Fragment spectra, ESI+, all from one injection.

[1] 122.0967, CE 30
{"mzs": [79.0544, 81.0700, 107.0732, 122.0967], "intensities": [2, 1, 1, 100], "annotation": ["C6H7+ loss of C2H5N", "C6H9+ loss of C2H3N", "C7H9N+•", "C8H12N+ precursor"]}
Assignment: The ion is C8H12N+. Confidence 1.00. Retention 151 s.

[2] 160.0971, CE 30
{"mzs": [53.0390, 55.0180, 77.0387, 79.0448, 81.0336, 86.0602, 95.0493, 97.0560, 98.0602, 105.0449, 124.0761, 142.0866, 142.9963, 160.0973], "intensities": [27, 1, 6, 1, 1, 2, 100, 2, 21, 31, 5, 45, 67, 19], "annotation": ["C4H5+", "", "C6H5+ loss of CH9NO3", "", "", "", "C6H7O+ loss of CH7NO2", "", "C5H8NO+ loss of C2H6O2", "", "C7H10NO+ loss of 2 H2O", "C7H12NO2+ loss of H2O", "", "C7H14NO3+ precursor"]}
Assignment: Ion C7H14NO3+, likely [M+H]+ of C7H13NO3; structure open. Confidence 0.91. Retention 143 s.
Chance of each structure for C7H13NO3 [M+H]+: calystegine A3, OC1CC2CCC(O)(N2)C1O (13%); 8-azabicyclo[3.2.1]octane-1,2,7-triol, OC1CCC2CC(O)C1(O)N2 (8%); something else (79%)

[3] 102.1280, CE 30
{"mzs": [53.0024, 58.0655, 60.0811, 72.0807, 74.0602, 74.0966, 102.1280], "intensities": [1, 5, 32, 1, 2, 10, 100], "annotation": ["", "C3H8N+ loss of C3H8", "C3H10N+ loss of C3H6", "", "", "C4H12N+ loss of C2H4", "C6H16N+ precursor"]}
Assignment: The ion is C6H16N+. Confidence 1.00. Retention 149 s.

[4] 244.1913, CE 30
{"mzs": [69.0700, 81.0701, 83.0855, 86.0601, 86.0965, 97.1013, 107.0852, 121.1015, 163.1484, 173.1322, 180.1760, 181.1592, 226.1075, 226.1810], "intensities": [12, 20, 16, 16, 12, 37, 15, 12, 47, 11, 10, 36, 10, 100], "annotation": ["C5H9+", "C6H9+", "C6H11+", "C4H8NO+", "C5H12N+", "C7H13+", "C8H11+", "C9H13+", "C12H19+ loss of CH7NO3", "C13H17+ loss of H9NO3", "C12H22N+ loss of CH2O2 + H2O", "C12H21O+ loss of CH5NO2", "", "C13H24NO2+ loss of H2O"]}
Assignment: Ion C13H26NO3+, likely [M+H]+ of C13H25NO3; structure open. Likely class: Fatty Acyls. Confidence 0.93. Retention 145 s.
Chance of each structure for C13H25NO3 [M+H]+: 12-formamidododecanoic acid, O=CNCCCCCCCCCCCC(=O)O (16%); N-Undecanoylglycine, CCCCCCCCCCC(=O)NCC(=O)O (9%); 13-amino-13-oxotridecanoic acid, NC(=O)CCCCCCCCCCCC(=O)O (in silico) (3%); something else (72%)

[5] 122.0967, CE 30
{"mzs": [79.0544, 81.0702, 107.0733, 122.0967], "intensities": [1, 1, 1, 100], "annotation": ["C6H7+ loss of C2H5N", "C6H9+ loss of C2H3N", "C7H9N+•", "C8H12N+ precursor"]}
Assignment: The ion is C8H12N+. Confidence 1.00. Retention 144 s.

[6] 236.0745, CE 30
{"mzs": [86.0964, 87.0998, 93.8685, 141.0006, 190.0860, 198.7666, 218.0814, 219.0479], "intensities": [36, 12, 6, 23, 9, 22, 9, 100], "annotation": ["", "", "", "C6H5O2S+ loss of C6H9N", "C11H12NO2+ loss of CH2S", "", "", "C12H11O2S+ loss of NH3"]}
Assignment: C12H10O2S, seen as [M+NH4]+; assigned to Diphenylsulfone, O=S(=O)(c1ccccc1)c1ccccc1. Confidence 0.96. Retention 140 s.
Chance of each structure for C12H10O2S [M+NH4]+: Diphenylsulfone, O=S(=O)(c1ccccc1)c1ccccc1 (96%); something else (4%)

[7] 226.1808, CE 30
{"mzs": [67.0544, 81.0701, 83.0853, 93.0699, 95.0858, 107.0857, 131.0855, 163.1491, 173.1328, 180.1020, 180.1747, 208.0973, 209.1537, 226.1797], "intensities": [43, 95, 39, 38, 90, 73, 40, 50, 93, 34, 45, 43, 40, 100], "annotation": ["C5H7+", "C6H9+", "C6H11+", "C7H9+", "C7H11+", "C8H11+", "C10H11+ loss of C3H13NO2", "C12H19+ loss of CH5NO2", "C13H17+ loss of 2 H2O + NH3", "", "C12H22N+ loss of CH2O2", "", "C13H21O2+ loss of NH3", "C13H24NO2+ precursor"]}
Assignment: The ion is C13H24NO2+. Confidence 0.99. Retention 148 s.

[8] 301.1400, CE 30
{"mzs": [95.1132, 128.0718, 140.0710, 142.0862, 183.1130, 197.0927, 211.1081, 223.1079, 227.1017, 241.0976, 247.2912, 255.1140, 269.1138, 283.1303], "intensities": [2, 2, 8, 3, 3, 2, 61, 21, 3, 4, 2, 31, 27, 100], "annotation": ["", "", "C7H10NO2+", "", "", "", "C10H15N2O3+ loss of C3H6O3", "C11H15N2O3+ loss of C2H6O3", "", "", "", "", "C12H17N2O5+ loss of CH4O", "C13H19N2O5+ loss of H2O"]}
Assignment: Ion C13H21N2O6+, likely [M+H]+ of C13H20N2O6; structure open. Confidence 0.93. Retention 140 s.

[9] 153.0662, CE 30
{"mzs": [110.0602, 126.0553, 136.0400, 153.0662], "intensities": [1, 1, 1, 100], "annotation": ["C6H8NO+ loss of HNCO", "C6H8NO2+ loss of HCN", "C7H6NO2+ loss of NH3", "C7H9N2O2+ precursor"]}
Assignment: Ion C7H9N2O2+, likely [M+H]+ of C7H8N2O2; structure open. Likely class: Pyridines and derivatives. Confidence 0.92. Retention 140 s.
Chance of each structure: N1-Methyl-2-pyridone-5-carboxamide, Cn1cc(C(N)=O)ccc1=O as [M+H]+ (48%); 5-hydroxy-1-methylpyridin-1-ium-3-carboxamide, C[n+]1cc(O)cc(C(N)=O)c1 as [M]+ (5%); something else (47%)

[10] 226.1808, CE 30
{"mzs": [67.0544, 81.0701, 83.0856, 93.0701, 95.0857, 107.0856, 131.0858, 149.1325, 163.1489, 173.1328, 180.1025, 180.1754, 209.1538, 226.1805], "intensities": [29, 83, 26, 32, 77, 57, 31, 26, 48, 100, 22, 22, 32, 82], "annotation": ["C5H7+", "C6H9+", "C6H11+", "C7H9+", "C7H11+", "C8H11+", "C10H11+ loss of C3H13NO2", "C11H17+ loss of C2H7NO2", "C12H19+ loss of CH5NO2", "C13H17+ loss of 2 H2O + NH3", "", "C12H22N+ loss of CH2O2", "C13H21O2+ loss of NH3", "C13H24NO2+ precursor"]}
Assignment: The ion is C13H24NO2+. Confidence 0.99. Retention 152 s.

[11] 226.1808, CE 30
{"mzs": [81.0700, 83.0855, 93.0700, 95.0854, 107.0856, 131.0859, 144.0654, 163.1481, 173.1328, 180.1755, 191.1435, 208.0974, 209.1542, 226.1794], "intensities": [100, 30, 38, 75, 68, 34, 24, 52, 92, 34, 28, 40, 36, 79], "annotation": ["C6H9+", "C6H11+", "C7H9+", "C7H11+", "C8H11+", "C10H11+ loss of C3H13NO2", "", "C12H19+ loss of CH5NO2", "C13H17+ loss of 2 H2O + NH3", "C12H22N+ loss of CH2O2", "C13H19O+ loss of H2O + NH3", "", "C13H21O2+ loss of NH3", "C13H24NO2+ precursor"]}
Assignment: The ion is C13H24NO2+. Confidence 1.00. Retention 144 s.

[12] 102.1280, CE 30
{"mzs": [58.0654, 60.0811, 69.0156, 72.0808, 74.0604, 74.0967, 102.1280], "intensities": [5, 34, 1, 1, 2, 14, 100], "annotation": ["C3H8N+ loss of C3H8", "C3H10N+ loss of C3H6", "", "C4H10N+ loss of C2H6", "", "C4H12N+ loss of C2H4", "C6H16N+ precursor"]}
Assignment: The ion is C6H16N+. Likely class: Organonitrogen compounds. Confidence 1.00. Retention 136 s.

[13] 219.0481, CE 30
{"mzs": [53.0391, 57.0702, 77.0389, 89.0598, 95.0493, 105.0452, 141.0008, 166.8367, 219.0480], "intensities": [19, 3, 4, 3, 74, 20, 98, 2, 100], "annotation": ["C4H5+", "", "C6H5+", "", "C6H7O+", "", "C6H5O2S+ loss of C6H6", "", "C12H11O2S+ precursor"]}
Assignment: The ion is C12H11O2S+. Likely class: Benzene and substituted derivatives. Confidence 1.00. Retention 145 s.

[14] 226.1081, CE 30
{"mzs": [67.0544, 81.0700, 83.0854, 95.0858, 107.0858, 121.1010, 131.0856, 163.1482, 173.1332, 180.1750, 191.1429, 208.0974, 209.1539, 226.1078], "intensities": [7, 18, 5, 16, 11, 5, 7, 8, 17, 7, 6, 5, 9, 100], "annotation": ["C5H7+", "C6H9+", "C6H11+", "C7H11+", "C8H11+", "C9H13+", "C10H11+ loss of CH5NO4", "", "", "", "", "C11H14NO3+ loss of H2O", "", "C11H16NO4+ precursor"]}
Assignment: The ion is C11H16NO4+. Confidence 0.92. Retention 150 s.

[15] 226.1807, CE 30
{"mzs": [67.0544, 81.0700, 83.0857, 93.0701, 95.0857, 107.0859, 121.1015, 131.0858, 149.1332, 163.1482, 173.1331, 180.1754, 209.1547, 226.1808], "intensities": [38, 100, 27, 35, 77, 58, 34, 33, 24, 55, 93, 36, 36, 93], "annotation": ["C5H7+", "C6H9+", "C6H11+", "C7H9+", "C7H11+", "C8H11+", "C9H13+", "C10H11+ loss of C3H13NO2", "C11H17+ loss of C2H7NO2", "C12H19+ loss of CH5NO2", "C13H17+ loss of 2 H2O + NH3", "C12H22N+ loss of CH2O2", "C13H21O2+ loss of NH3", "C13H24NO2+ precursor"]}
Assignment: The ion is C13H24NO2+. Confidence 1.00. Retention 137 s.

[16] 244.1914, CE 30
{"mzs": [69.0703, 81.0702, 83.0858, 95.0859, 97.1016, 107.0861, 163.1484, 165.0317, 180.1765, 181.1592, 211.7593, 226.1086, 226.1809, 244.1930], "intensities": [17, 20, 36, 11, 36, 10, 54, 10, 30, 15, 9, 13, 100, 10], "annotation": ["C5H9+", "C6H9+", "C6H11+", "C7H11+", "C7H13+", "C8H11+", "C12H19+ loss of CH7NO3", "", "", "C12H21O+ loss of CH5NO2", "", "", "C13H24NO2+ loss of H2O", "C13H26NO3+ precursor"]}
Assignment: Ion C13H26NO3+, likely [M+H]+ of C13H25NO3; structure open. Likely class: Fatty Acyls. Confidence 0.95. Retention 151 s.
Chance of each structure for C13H25NO3 [M+H]+: 12-formamidododecanoic acid, O=CNCCCCCCCCCCCC(=O)O (16%); N-Undecanoylglycine, CCCCCCCCCCC(=O)NCC(=O)O (9%); 13-amino-13-oxotridecanoic acid, NC(=O)CCCCCCCCCCCC(=O)O (in silico) (3%); something else (72%)

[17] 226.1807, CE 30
{"mzs": [67.0543, 81.0700, 83.0855, 93.0699, 95.0857, 107.0857, 131.0857, 163.1485, 173.1331, 180.1752, 191.1435, 208.0973, 209.1545, 226.1808], "intensities": [31, 95, 30, 38, 79, 58, 33, 46, 94, 31, 28, 32, 31, 100], "annotation": ["C5H7+", "C6H9+", "C6H11+", "C7H9+", "C7H11+", "C8H11+", "C10H11+ loss of C3H13NO2", "C12H19+ loss of CH5NO2", "C13H17+ loss of 2 H2O + NH3", "C12H22N+ loss of CH2O2", "C13H19O+ loss of H2O + NH3", "", "C13H21O2+ loss of NH3", "C13H24NO2+ precursor"]}
Assignment: The ion is C13H24NO2+. Confidence 1.00. Retention 141 s.

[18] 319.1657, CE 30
{"mzs": [75.0164, 127.0528, 148.0759, 166.0867, 194.0818, 259.1444, 273.1596, 291.1706, 301.1188, 301.1537, 302.1052, 319.1664], "intensities": [3, 3, 89, 100, 87, 5, 37, 7, 6, 23, 4, 13], "annotation": ["", "", "C9H10NO+", "C9H12NO2+", "C10H12NO3+", "C15H19N2O2+ loss of C2H4O2", "C16H21N2O2+ loss of CH2O2", "C16H23N2O3+ loss of CO", "", "", "", "C17H23N2O4+ precursor"]}
Assignment: Ion C17H23N2O4+, likely [M+H]+ of C17H22N2O4; structure open. Confidence 0.95. Retention 148 s.

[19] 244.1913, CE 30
{"mzs": [69.0702, 81.0700, 83.0855, 95.0854, 97.1013, 107.0858, 121.1012, 163.0991, 163.1488, 180.1756, 181.1590, 190.8273, 208.9378, 226.1805], "intensities": [11, 35, 18, 12, 26, 17, 12, 9, 42, 14, 39, 8, 11, 100], "annotation": ["C5H9+", "C6H9+", "C6H11+", "C7H11+", "C7H13+", "C8H11+", "C9H13+", "", "C12H19+ loss of CH7NO3", "C12H22N+ loss of CH2O2 + H2O", "C12H21O+ loss of CH5NO2", "", "", "C13H24NO2+ loss of H2O"]}
Assignment: Ion C13H26NO3+, likely [M+H]+ of C13H25NO3; structure open. Confidence 0.95. Retention 138 s.
Chance of each structure for C13H25NO3 [M+H]+: 12-formamidododecanoic acid, O=CNCCCCCCCCCCCC(=O)O (16%); N-Undecanoylglycine, CCCCCCCCCCC(=O)NCC(=O)O (9%); 13-amino-13-oxotridecanoic acid, NC(=O)CCCCCCCCCCCC(=O)O (in silico) (3%); something else (72%)

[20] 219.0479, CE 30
{"mzs": [53.0390, 81.0335, 89.0598, 95.0493, 99.0166, 105.0450, 141.0006, 219.0479], "intensities": [20, 2, 4, 65, 2, 29, 100, 90], "annotation": ["C4H5+", "", "", "C6H7O+", "", "", "C6H5O2S+ loss of C6H6", "C12H11O2S+ precursor"]}
Assignment: Ion C12H11O2S+, likely [M+H]+ of C12H10O2S; structure open. Likely class: Benzene and substituted derivatives. Confidence 1.00. Retention 141 s.
Chance of each structure for C12H10O2S [M+H]+: Diphenylsulfone, O=S(=O)(c1ccccc1)c1ccccc1 (45%); something else (55%)

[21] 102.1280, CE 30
{"mzs": [51.9285, 58.0655, 60.0811, 72.0810, 74.0965, 102.1279], "intensities": [1, 6, 37, 1, 15, 100], "annotation": ["", "C3H8N+ loss of C3H8", "C3H10N+ loss of C3H6", "", "C4H12N+ loss of C2H4", "C6H16N+ precursor"]}
Assignment: The ion is C6H16N+. Likely class: Organonitrogen compounds. Confidence 1.00. Retention 140 s.

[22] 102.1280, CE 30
{"mzs": [58.0655, 60.0811, 64.9088, 72.0809, 74.0603, 74.0965, 79.8713, 80.0835, 102.1280], "intensities": [4, 31, 1, 1, 1, 11, 1, 1, 100], "annotation": ["C3H8N+ loss of C3H8", "C3H10N+ loss of C3H6", "", "C4H10N+ loss of C2H6", "", "C4H12N+ loss of C2H4", "", "", "C6H16N+ precursor"]}
Assignment: The ion is C6H16N+. Likely class: Organonitrogen compounds. Confidence 1.00. Retention 143 s.

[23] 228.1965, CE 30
{"mzs": [55.0547, 67.0545, 69.0700, 81.0701, 83.0857, 95.0858, 97.1013, 109.1013, 119.0858, 133.1014, 141.0007, 175.1486, 193.1590, 228.1969], "intensities": [17, 37, 29, 41, 52, 100, 26, 69, 20, 21, 32, 74, 38, 21], "annotation": ["C4H7+", "C5H7+", "C5H9+", "C6H9+", "C6H11+", "C7H11+", "C7H13+", "C8H13+", "C9H11+", "C10H13+ loss of C3H13NO2", "", "C13H19+ loss of 2 H2O + NH3", "C13H21O+ loss of H2O + NH3", "C13H26NO2+ precursor"]}
Assignment: The ion is C13H26NO2+. Confidence 1.00. Retention 144 s.

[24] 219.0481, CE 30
{"mzs": [53.0390, 57.0704, 77.0388, 89.0597, 95.0493, 105.0449, 141.0008, 219.0479], "intensities": [18, 2, 3, 3, 72, 19, 93, 100], "annotation": ["C4H5+", "", "", "", "C6H7O+", "", "C6H5O2S+ loss of C6H6", "C12H11O2S+ precursor"]}
Assignment: The ion is C12H11O2S+. Likely class: Benzene and substituted derivatives. Confidence 1.00. Retention 137 s.

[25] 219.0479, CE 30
{"mzs": [53.0391, 57.0704, 68.0047, 77.0388, 89.0599, 95.0493, 105.0450, 117.8842, 141.0009, 160.0750, 219.0479], "intensities": [19, 2, 2, 4, 5, 71, 21, 2, 96, 2, 100], "annotation": ["C4H5+", "", "", "C6H5+", "", "C6H7O+", "", "", "C6H5O2S+ loss of C6H6", "", "C12H11O2S+ precursor"]}
Assignment: Ion C12H11O2S+, likely [M+H]+ of C12H10O2S; structure open. Likely class: Benzene and substituted derivatives. Confidence 1.00. Retention 152 s.
Chance of each structure for C12H10O2S [M+H]+: Diphenylsulfone, O=S(=O)(c1ccccc1)c1ccccc1 (45%); something else (55%)

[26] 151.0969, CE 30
{"mzs": [81.0855, 89.0599, 91.0546, 107.0702, 111.9893, 151.0971], "intensities": [2, 100, 3, 3, 2, 4], "annotation": ["", "C4H9O2+ loss of C2H6O2", "", "", "", "C6H15O4+ precursor"]}
Assignment: Ion C6H15O4+, likely [M+H]+ of C6H14O4; structure open. Confidence 0.93. Retention 139 s.
Chance of each structure for C6H14O4 [M+H]+: Triethylene glycol, OCCOCCOCCO (41%); something else (59%)

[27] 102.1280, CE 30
{"mzs": [58.0655, 60.0811, 60.9150, 72.0810, 74.0601, 74.0965, 102.1279], "intensities": [2, 36, 1, 2, 1, 9, 100], "annotation": ["C3H8N+ loss of C3H8", "C3H10N+ loss of C3H6", "", "C4H10N+ loss of C2H6", "", "C4H12N+ loss of C2H4", "C6H16N+ precursor"]}
Assignment: The ion is C6H16N+. Confidence 1.00. Retention 146 s.

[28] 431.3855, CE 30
{"mzs": [67.0548, 70.0655, 81.0704, 95.0856, 107.0859, 147.0444, 283.9947], "intensities": [17, 100, 25, 31, 21, 27, 15], "annotation": ["C5H7+", "C4H8N+", "C6H9+", "C7H11+", "C8H11+", "", ""]}
Assignment: Level 4: C24H51N2O4+. Retention 142 s.

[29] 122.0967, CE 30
{"mzs": [79.0544, 81.0700, 107.0731, 122.0966], "intensities": [1, 1, 1, 100], "annotation": ["C6H7+ loss of C2H5N", "C6H9+ loss of C2H3N", "C7H9N+•", "C8H12N+ precursor"]}
Assignment: The ion is C8H12N+. Confidence 1.00. Retention 148 s.

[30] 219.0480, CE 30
{"mzs": [53.0390, 54.9667, 55.0546, 76.9492, 77.0388, 89.0598, 95.0493, 105.0450, 118.0460, 125.1519, 141.0009, 166.8562, 219.0480], "intensities": [21, 2, 2, 2, 4, 4, 67, 26, 2, 2, 100, 2, 100], "annotation": ["C4H5+", "", "", "", "", "", "C6H7O+", "", "", "", "C6H5O2S+ loss of C6H6", "", "C12H11O2S+ precursor"]}
Assignment: Ion C12H11O2S+, likely [M+H]+ of C12H10O2S; structure open. Confidence 1.00. Retention 149 s.
Chance of each structure for C12H10O2S [M+H]+: Diphenylsulfone, O=S(=O)(c1ccccc1)c1ccccc1 (45%); something else (55%)

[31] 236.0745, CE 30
{"mzs": [95.0496, 125.0315, 141.0006, 176.1281, 190.0868, 218.0812, 219.0482], "intensities": [8, 5, 12, 7, 24, 23, 100], "annotation": ["C6H7O+", "", "C6H5O2S+ loss of C6H9N", "", "C11H12NO2+ loss of CH2S", "", "C12H11O2S+ loss of NH3"]}
Assignment: The ion is C12H14NO2S+. Confidence 0.91. Retention 150 s.

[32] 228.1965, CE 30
{"mzs": [55.0546, 67.0544, 69.0700, 81.0701, 83.0856, 95.0858, 97.1013, 109.1014, 119.0857, 133.1015, 141.0009, 175.1488, 193.1592, 228.1969], "intensities": [17, 31, 26, 45, 52, 100, 28, 65, 10, 20, 18, 84, 29, 23], "annotation": ["C4H7+", "C5H7+", "C5H9+", "C6H9+", "C6H11+", "C7H11+", "C7H13+", "C8H13+", "C9H11+", "C10H13+ loss of C3H13NO2", "", "C13H19+ loss of 2 H2O + NH3", "C13H21O+ loss of H2O + NH3", "C13H26NO2+ precursor"]}
Assignment: The ion is C13H26NO2+. Likely class: Fatty Acyls. Confidence 1.00. Retention 148 s.

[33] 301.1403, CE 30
{"mzs": [140.0711, 142.0869, 148.0760, 180.1016, 183.1132, 197.0942, 211.1081, 221.0812, 223.1082, 255.1132, 269.1135, 273.1598, 283.0984, 283.1301], "intensities": [4, 13, 20, 5, 3, 9, 75, 6, 20, 38, 34, 3, 4, 100], "annotation": ["C7H10NO2+", "C7H12NO2+", "C9H10NO+", "C10H14NO2+", "", "", "C10H15N2O3+ loss of C3H6O3", "C12H13O4+ loss of CH8N2O2", "C11H15N2O3+ loss of C2H6O3", "", "C12H17N2O5+ loss of CH4O", "", "", "C13H19N2O5+ loss of H2O"]}
Assignment: Ion C13H21N2O6+, likely [M+H]+ of C13H20N2O6; structure open. Confidence 0.92. Retention 147 s.

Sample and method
Sample origin: Homo sapiens
Instrument: Thermo Q Exactive Plus Orbitrap
Study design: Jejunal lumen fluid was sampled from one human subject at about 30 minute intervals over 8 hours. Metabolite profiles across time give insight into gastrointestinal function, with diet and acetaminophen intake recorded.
Time: time point 16
Material: jejunum lumen supernatant
Method: HILIC, positive mode
Sample: factor: Time point 16
Dataset: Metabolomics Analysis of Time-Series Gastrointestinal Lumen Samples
